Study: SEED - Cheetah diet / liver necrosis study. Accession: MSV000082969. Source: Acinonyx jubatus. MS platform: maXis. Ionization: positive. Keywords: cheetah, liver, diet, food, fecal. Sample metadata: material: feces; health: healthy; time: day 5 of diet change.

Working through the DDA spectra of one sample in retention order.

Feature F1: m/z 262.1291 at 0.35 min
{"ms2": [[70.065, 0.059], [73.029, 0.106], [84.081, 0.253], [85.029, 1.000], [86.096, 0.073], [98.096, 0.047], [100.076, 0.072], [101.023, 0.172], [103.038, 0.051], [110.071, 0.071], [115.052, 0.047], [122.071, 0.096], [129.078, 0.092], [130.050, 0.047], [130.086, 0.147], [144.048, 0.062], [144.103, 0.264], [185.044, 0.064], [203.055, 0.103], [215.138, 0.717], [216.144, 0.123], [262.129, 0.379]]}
Level 3: CAR 4:1;O2 | C11H19NO6 | [M+H]+.
Annotated peaks: 262.129: C11H20NO6+ (precursor); 203.055: C8H11O6+ loss of C3H9N; 144.103: C7H14NO2+; 130.086: C6H12NO2+; 130.050: C5H8NO3+; 101.023: C4H5O3+; 100.076: C5H10NO+; 98.096: C6H12N+; 86.096: C5H12N+; 85.029: C4H5O2+; 84.081: C5H10N+; 73.029: C3H5O2+; 70.065: C4H8N+

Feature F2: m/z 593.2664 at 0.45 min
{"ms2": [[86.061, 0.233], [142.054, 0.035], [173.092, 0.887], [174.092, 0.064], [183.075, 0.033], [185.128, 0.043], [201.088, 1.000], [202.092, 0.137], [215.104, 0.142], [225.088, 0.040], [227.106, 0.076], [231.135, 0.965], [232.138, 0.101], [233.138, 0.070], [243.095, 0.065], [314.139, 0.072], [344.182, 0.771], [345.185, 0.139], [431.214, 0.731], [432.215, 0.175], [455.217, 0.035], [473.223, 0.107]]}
C24H41N4O13+; most likely C24H40N4O13 as [M+H]+. No structure assigned. Class: Carboxylic acids and derivatives.
Annotated peaks: 432.215: C22H30N3O6+; 431.214: C18H31N4O8+; 344.182: C15H26N3O6+; 314.139: C18H20NO4+; 243.095: C5H15N4O7+; 231.135: C10H19N2O4+; 225.088: C10H13N2O4+; 215.104: C9H15N2O4+; 201.088: C8H13N2O4+; 174.092: C11H12NO+; 173.092: C7H13N2O3+; 86.061: C4H8NO+
Candidates for C24H40N4O13 [M+H]+, with the chance of each: 14% CC(C)C(NC(=O)C1CC(O)CN1C(=O)C1CC(O)CN1C(=O)C(N)COC1OC(CO)C(O)C(O)C1O)C(=O)O (in silico); 86% something else

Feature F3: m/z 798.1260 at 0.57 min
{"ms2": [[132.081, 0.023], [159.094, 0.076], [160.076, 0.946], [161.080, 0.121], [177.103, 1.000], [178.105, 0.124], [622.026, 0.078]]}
Not annotated.
